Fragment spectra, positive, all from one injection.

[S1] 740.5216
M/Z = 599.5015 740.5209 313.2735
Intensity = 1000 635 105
The ion is C41H75NO8P+. Confidence 1.00. tR 6.5 min.
Peak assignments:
740.5209: C41H75NO8P+ (precursor)
599.5015: C39H67O4+
313.2735: C19H37O3+

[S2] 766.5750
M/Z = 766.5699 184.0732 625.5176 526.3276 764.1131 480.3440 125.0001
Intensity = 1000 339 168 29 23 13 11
[M+H]+ of PC O-36:5, C44H80NO7P (rule-based lipid annotation). tR 6.7 min.
Peak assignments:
766.5699: C44H81NO7P+ (precursor)
526.3276: C28H49NO6P+
184.0732: C5H15NO4P+

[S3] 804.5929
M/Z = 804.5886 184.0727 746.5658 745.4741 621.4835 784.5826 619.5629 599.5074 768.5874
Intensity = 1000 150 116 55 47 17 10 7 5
Precursor ion composition C47H83NO7P+; no structure assigned. tR 6.8 min.
Peak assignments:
804.5886: C47H83NO7P+ (precursor)
746.5658: C45H79O6P+•
621.4835: C34H70O7P+
599.5074: C39H67O4+
184.0727: C5H15NO4P+

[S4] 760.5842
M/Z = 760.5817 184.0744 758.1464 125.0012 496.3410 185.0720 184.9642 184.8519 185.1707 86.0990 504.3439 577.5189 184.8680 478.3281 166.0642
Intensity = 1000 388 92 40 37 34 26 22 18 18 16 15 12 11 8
[M+H]+ of PC 34:1, C42H82NO8P (rule-based lipid annotation). Only the total of carbons and double bonds is known. tR 6.8 min.
Peak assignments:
760.5817: C42H83NO8P+ (precursor)
504.3439: C26H51NO6P+
496.3410: C24H51NO7P+
184.0744: C5H15NO4P+

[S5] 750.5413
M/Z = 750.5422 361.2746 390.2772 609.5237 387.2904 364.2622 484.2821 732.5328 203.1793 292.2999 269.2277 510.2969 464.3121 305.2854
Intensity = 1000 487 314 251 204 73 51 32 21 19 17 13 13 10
Ion C43H77NO7P+, likely [M+H]+ of C43H76NO7P; structure open. Confidence 0.99. tR 6.9 min.
Peak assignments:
750.5422: C43H77NO7P+ (precursor)
732.5328: C43H75NO6P+ (loss of H2O)
609.5237: C41H69O3+
484.2821: C25H43NO6P+
387.2904: C25H39O3+
361.2746: C23H37O3+
203.1793: C15H23+

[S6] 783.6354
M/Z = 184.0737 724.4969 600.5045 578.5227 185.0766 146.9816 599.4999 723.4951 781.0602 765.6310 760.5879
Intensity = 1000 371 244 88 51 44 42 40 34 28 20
Ion C45H88N2O6P+, likely [M+H]+ of C45H87N2O6P; structure open. Confidence 0.98. tR 6.9 min.
Peak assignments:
184.0737: C5H15NO4P+

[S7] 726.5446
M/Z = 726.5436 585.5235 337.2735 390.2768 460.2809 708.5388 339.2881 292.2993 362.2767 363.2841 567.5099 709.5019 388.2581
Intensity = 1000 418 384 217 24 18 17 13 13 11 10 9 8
[M+H]+ of PE O-36:4, C41H76NO7P. Confidence 0.99. tR 6.9 min.
Peak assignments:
726.5436: C41H77NO7P+ (precursor)
585.5235: C39H69O3+
460.2809: C23H43NO6P+
339.2881: C21H39O3+
337.2735: C21H37O3+

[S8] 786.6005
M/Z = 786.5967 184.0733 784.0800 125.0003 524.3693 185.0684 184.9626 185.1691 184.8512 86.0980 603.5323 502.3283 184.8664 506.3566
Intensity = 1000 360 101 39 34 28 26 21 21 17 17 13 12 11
PC 36:2, C44H84NO8P, [M+H]+; phosphatidylcholine by its class-specific fragments. tR 7.0 min.
Peak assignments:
786.5967: C44H85NO8P+ (precursor)
603.5323: C39H71O4+
524.3693: C26H55NO7P+
184.0733: C5H15NO4P+
125.0003: C2H6O4P+

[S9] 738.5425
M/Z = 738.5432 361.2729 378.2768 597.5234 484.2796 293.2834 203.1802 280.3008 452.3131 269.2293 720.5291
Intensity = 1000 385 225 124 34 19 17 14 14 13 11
Ion C42H77NO7P+, likely [M+H]+ of C42H76NO7P; structure open. Confidence 0.99. tR 7.0 min.
Peak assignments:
738.5432: C42H77NO7P+ (precursor)
597.5234: C40H69O3+
484.2796: C25H43NO6P+
361.2729: C23H37O3+
293.2834: C20H37O+
203.1802: C15H23+

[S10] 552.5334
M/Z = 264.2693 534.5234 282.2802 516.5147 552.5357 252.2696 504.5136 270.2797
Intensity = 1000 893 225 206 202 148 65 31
Lipid: Cer 18:1;O2/17:0 (C35H69NO3, [M+H]+). Double-bond positions are not determined. tR 7.2 min.
Peak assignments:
552.5357: C35H70NO3+ (precursor)
534.5234: C35H68NO2+ (loss of H2O)
516.5147: C35H66NO+ (loss of 2 H2O)
504.5136: C34H66NO+ (loss of CH4O2)
282.2802: C18H36NO+
264.2693: C18H34N+
252.2696: C17H34N+

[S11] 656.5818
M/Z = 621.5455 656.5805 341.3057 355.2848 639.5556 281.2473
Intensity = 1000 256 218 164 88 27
Ion formula probably C39H78NO6+. tR 7.2 min.
Peak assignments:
656.5805: C39H78NO6+ (precursor)
639.5556: C39H75O6+ (loss of NH3)
621.5455: C39H73O5+ (loss of H2O + NH3)
355.2848: C21H39O4+
341.3057: C21H41O3+

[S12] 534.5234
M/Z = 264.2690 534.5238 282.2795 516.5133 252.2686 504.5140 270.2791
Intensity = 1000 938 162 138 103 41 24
The ion is C35H68NO2+. Confidence 1.00. tR 7.2 min.
Peak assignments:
534.5238: C35H68NO2+ (precursor)
516.5133: C35H66NO+ (loss of H2O)
504.5140: C34H66NO+ (loss of CH2O)
282.2795: C18H36NO+
264.2690: C18H34N+
252.2686: C17H34N+

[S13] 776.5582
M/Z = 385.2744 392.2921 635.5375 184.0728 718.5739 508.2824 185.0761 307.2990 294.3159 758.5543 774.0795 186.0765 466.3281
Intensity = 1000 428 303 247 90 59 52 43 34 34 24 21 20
The ion is C45H79NO7P+. Confidence 1.00. tR 7.3 min.
Peak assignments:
508.2824: C27H43NO6P+
392.2921: C20H43NO4P+
307.2990: C21H39O+
184.0728: C5H15NO4P+

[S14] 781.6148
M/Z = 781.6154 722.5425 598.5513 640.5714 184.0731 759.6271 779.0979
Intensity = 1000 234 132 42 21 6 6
Ion C43H87N2NaO6P+, likely [M+Na]+ of C43H87N2O6P; structure open. Likely class: Sphingolipids. Confidence 0.90. tR 7.3 min.
Peak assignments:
781.6154: C43H87N2NaO6P+ (precursor)
722.5425: C40H78NNaO6P+ (loss of C3H9N)
640.5714: C42H74NO3+

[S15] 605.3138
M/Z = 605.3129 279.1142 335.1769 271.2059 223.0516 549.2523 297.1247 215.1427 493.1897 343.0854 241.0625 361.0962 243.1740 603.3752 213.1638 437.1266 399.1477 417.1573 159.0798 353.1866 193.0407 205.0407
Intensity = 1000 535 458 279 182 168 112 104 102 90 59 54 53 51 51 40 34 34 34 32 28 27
[M+H]+ of C33H50O6P2. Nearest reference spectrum Bis (2,4-di-tert-butylphenyl) pentaerythritol diphosphite, CC(C)(C)c1ccc(OP2OCC3(CO2)COP(Oc2ccc(C(C)(C)C)cc2C(C)(C)C)OC3)c(C(C)(C)C)c1; the fit is partial, so an isomer is as likely. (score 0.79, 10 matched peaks). tR 7.4 min.
Peak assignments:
605.3129: C33H51O6P2+ (precursor)
271.2059: C19H27O+
243.1740: C17H23O+
223.0516: C11H12O3P+
215.1427: C15H19O+
213.1638: C16H21+
159.0798: C11H11O+

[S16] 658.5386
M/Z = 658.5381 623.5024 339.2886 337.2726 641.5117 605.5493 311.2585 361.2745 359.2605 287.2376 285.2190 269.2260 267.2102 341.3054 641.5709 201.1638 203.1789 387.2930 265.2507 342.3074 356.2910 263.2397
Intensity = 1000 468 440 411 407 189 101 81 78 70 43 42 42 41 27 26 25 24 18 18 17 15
Lipid: DG 38:6 (C41H68O5, [M+NH4]+). tR 7.4 min.
Peak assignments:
658.5381: C41H72NO5+ (precursor)
641.5117: C41H69O5+ (loss of NH3)
623.5024: C41H67O4+ (loss of H2O + NH3)
361.2745: C23H37O3+
341.3054: C21H41O3+
339.2886: C21H39O3+
337.2726: C21H37O3+
311.2585: C19H35O3+
287.2376: C20H31O+
269.2260: C20H29+
267.2102: C20H27+
203.1789: C15H23+
201.1638: C15H21+

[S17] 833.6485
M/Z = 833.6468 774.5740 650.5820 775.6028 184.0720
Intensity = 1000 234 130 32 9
[M+Na]+ of SM 42:3;O2, C47H91N2O6P. Confidence 0.97. tR 7.5 min.
Peak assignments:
833.6468: C47H91N2NaO6P+ (precursor)
775.6028: C45H85NaO6P+ (loss of C2H6N2)
774.5740: C44H82NNaO6P+ (loss of C3H9N)

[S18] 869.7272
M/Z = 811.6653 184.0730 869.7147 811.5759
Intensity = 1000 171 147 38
Not annotated. tR 7.5 min.

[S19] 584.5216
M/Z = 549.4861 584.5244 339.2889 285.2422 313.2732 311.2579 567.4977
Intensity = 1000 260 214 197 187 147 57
DG 32:1, C35H66O5, [M+NH4]+; diacylglycerol by its class-specific fragments. tR 7.6 min.
Peak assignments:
584.5244: C35H70NO5+ (precursor)
567.4977: C35H67O5+ (loss of NH3)
549.4861: C35H65O4+ (loss of H2O + NH3)
339.2889: C21H39O3+
313.2732: C19H37O3+
311.2579: C19H35O3+
285.2422: C17H33O3+

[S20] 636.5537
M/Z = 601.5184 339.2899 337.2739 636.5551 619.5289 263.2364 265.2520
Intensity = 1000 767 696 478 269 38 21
Head-group and chain ions give diacylglycerol: DG 18:1_18:2, C39H70O5, [M+NH4]+. Chain lengths come from the fragments; sn-positions and double-bond positions are open. tR 7.7 min.
Peak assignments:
636.5551: C39H74NO5+ (precursor)
619.5289: C39H71O5+ (loss of NH3)
601.5184: C39H69O4+ (loss of H2O + NH3)
339.2899: C21H39O3+
337.2739: C21H37O3+

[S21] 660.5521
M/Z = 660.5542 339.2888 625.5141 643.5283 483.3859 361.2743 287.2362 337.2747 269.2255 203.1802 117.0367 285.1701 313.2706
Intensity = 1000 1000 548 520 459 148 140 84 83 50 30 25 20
diacylglycerol; DG 18:1_20:4; C41H70O5; [M+NH4]+. Chain lengths come from the fragments; sn-positions and double-bond positions are open. tR 7.7 min.
Peak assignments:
660.5542: C41H74NO5+ (precursor)
643.5283: C41H71O5+ (loss of NH3)
361.2743: C23H37O3+
339.2888: C21H39O3+
337.2747: C21H37O3+
287.2362: C20H31O+
269.2255: C20H29+
203.1802: C15H23+

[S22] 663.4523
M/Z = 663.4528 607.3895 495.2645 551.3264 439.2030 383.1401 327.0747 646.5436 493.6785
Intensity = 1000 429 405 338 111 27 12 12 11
[M+H]+ of Tris(2,4-di-tert-butylphenyl)phosphate (C42H63O4P); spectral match. CC(C)(C)c1ccc(OP(=O)(Oc2ccc(C(C)(C)C)cc2C(C)(C)C)Oc2ccc(C(C)(C)C)cc2C(C)(C)C)c(C(C)(C)C)c1. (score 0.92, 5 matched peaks). tR 7.8 min.
Peak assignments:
663.4528: C42H64O4P+ (precursor)
607.3895: C38H56O4P+ (loss of C4H8)
551.3264: C34H48O4P+
495.2645: C30H40O4P+
439.2030: C26H32O4P+
383.1401: C22H24O4P+

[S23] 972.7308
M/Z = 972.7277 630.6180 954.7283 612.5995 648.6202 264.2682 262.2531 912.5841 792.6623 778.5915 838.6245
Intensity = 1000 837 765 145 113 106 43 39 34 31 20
Lipid Hex2Cer 42:2;O2 (C54H101NO13, [M+H]+), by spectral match. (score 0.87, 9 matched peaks). tR 7.8 min.
Peak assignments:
972.7277: C54H102NO13+ (precursor)
630.6180: C42H80NO2+
264.2682: C18H34N+
262.2531: C18H32N+

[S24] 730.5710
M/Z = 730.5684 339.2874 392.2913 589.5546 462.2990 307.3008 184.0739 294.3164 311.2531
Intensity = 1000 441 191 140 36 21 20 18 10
[M+H]+ of C41H80NO7P. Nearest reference: PE O-36:2; the fit is partial. Sum composition; the individual chains are not resolved. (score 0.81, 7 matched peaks). tR 7.9 min.
Peak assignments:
730.5684: C41H81NO7P+ (precursor)
589.5546: C39H73O3+
462.2990: C23H45NO6P+
392.2913: C20H43NO4P+
339.2874: C21H39O3+
294.3164: C20H40N+

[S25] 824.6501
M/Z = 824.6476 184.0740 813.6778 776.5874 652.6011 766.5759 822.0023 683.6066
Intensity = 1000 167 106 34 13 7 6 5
Level 3: PC O-40:4 | C48H90NO7P | [M+H]+. tR 7.9 min.
Peak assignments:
824.6476: C48H91NO7P+ (precursor)
766.5759: C44H81NO7P+ (loss of C4H10)
652.6011: C44H78NO2+
184.0740: C5H15NO4P+

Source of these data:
Organism: Homo sapiens
Method: positive mode QTOF
Clinical group: healthy control
Material: fasted plasma
Study: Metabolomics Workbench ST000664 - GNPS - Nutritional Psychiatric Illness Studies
